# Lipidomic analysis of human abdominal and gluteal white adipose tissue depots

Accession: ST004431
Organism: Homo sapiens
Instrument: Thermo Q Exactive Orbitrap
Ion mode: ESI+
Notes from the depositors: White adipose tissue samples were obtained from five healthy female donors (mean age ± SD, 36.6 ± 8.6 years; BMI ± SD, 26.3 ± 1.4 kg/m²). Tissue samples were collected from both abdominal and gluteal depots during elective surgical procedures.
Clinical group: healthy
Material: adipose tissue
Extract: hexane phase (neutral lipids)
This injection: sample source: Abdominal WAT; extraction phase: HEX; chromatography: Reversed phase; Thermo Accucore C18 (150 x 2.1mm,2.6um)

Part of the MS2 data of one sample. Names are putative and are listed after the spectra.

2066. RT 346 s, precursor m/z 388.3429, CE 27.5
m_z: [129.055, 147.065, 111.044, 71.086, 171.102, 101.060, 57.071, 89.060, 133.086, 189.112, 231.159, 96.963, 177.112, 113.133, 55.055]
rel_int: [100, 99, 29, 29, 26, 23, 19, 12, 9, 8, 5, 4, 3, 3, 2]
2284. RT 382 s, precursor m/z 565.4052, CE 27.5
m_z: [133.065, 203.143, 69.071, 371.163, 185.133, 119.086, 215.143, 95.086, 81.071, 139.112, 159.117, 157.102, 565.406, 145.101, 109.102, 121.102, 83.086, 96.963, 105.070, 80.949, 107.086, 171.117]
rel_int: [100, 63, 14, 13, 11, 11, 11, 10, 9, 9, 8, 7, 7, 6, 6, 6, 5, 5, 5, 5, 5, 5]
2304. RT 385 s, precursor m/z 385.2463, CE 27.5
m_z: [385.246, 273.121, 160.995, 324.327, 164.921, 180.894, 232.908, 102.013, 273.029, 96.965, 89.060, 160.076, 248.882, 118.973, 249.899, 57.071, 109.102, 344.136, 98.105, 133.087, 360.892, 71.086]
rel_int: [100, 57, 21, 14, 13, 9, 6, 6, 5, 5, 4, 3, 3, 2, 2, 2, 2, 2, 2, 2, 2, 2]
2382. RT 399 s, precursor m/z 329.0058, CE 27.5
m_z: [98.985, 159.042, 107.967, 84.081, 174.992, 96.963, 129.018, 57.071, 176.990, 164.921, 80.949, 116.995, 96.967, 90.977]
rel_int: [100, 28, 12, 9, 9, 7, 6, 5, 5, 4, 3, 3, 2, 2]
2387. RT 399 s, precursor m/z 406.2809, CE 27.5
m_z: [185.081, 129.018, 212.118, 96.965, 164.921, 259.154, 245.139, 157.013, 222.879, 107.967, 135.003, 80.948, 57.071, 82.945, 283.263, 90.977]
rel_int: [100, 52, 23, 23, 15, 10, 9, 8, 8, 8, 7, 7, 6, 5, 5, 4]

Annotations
2066 (388.3429): Best structure, with high confidence: Di(2-ethylhexyl) adipate, CCCCC(CC)COC(=O)CCCCC(=O)OCC(CC)CCCC (C22H42O4, [M+NH4]+). Class: Fatty Acyls.
Peak assignments: m/z 57.071 C4H9+ (*CCCC); m/z 71.086 C5H11+; m/z 101.060 C5H9O2+; m/z 111.044 C6H7O2+; m/z 129.055 C6H9O3+; m/z 147.065 C6H11O4+; m/z 171.102 C9H15O3+; m/z 189.112 C9H17O4+
Possible structures for C22H42O4 [M+NH4]+ (probability): Di(2-ethylhexyl) adipate, CCCCC(CC)COC(=O)CCCCC(=O)OCC(CC)CCCC (0.92); none of these (0.08)
2284 (565.4052): C40H52O2, [M+H]+: Canthaxanthin (Euglenanone) or an isomer (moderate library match). CC(C=CC=C(C)C=CC1=C(C)C(=O)CCC1(C)C)=CC=CC=C(C)C=CC=C(C)C=CC1=C(C)C(=O)CCC1(C)C. Belongs to Lipids and lipid-like molecules > Prenol lipids.
Peak assignments: m/z 69.071 C5H9+; m/z 81.071 C6H9+; m/z 95.086 C7H11+; m/z 105.070 C8H9+; m/z 107.086 C8H11+; m/z 109.102 C8H13+; m/z 119.086 C9H11+; m/z 133.065 C9H9O+; m/z 139.112 C9H15O+; m/z 145.101 C11H13+; m/z 157.102 C12H13+; m/z 159.117 C12H15+; m/z 171.117 C13H15+; m/z 185.133 C14H17+; m/z 203.143 C14H19O+; m/z 215.143 C15H19O+; m/z 565.406 precursor
2304 (385.2463): No annotation.
2382 (329.0058): No annotation.
2387 (406.2809): Ion C20H40NO7+, likely [M+NH4]+ of C20H36O7; structure open.
Peak assignments: m/z 57.071 C4H9+; m/z 129.018 C5H5O4+; m/z 157.013 C6H5O5+; m/z 185.081 C9H13O4+; m/z 245.139 C12H21O5+; m/z 259.154 C13H23O5+
Possible structures for C20H36O7 [M+NH4]+ (probability): CCCCCCOC(=O)C(O)(CC(=O)OCCCC)CC(=O)OCCCC (0.20); CCCCCCOC(=O)CC(O)(CC(=O)OCCCC)C(=O)OCCCC (in silico) (0.12); none of these (0.68)
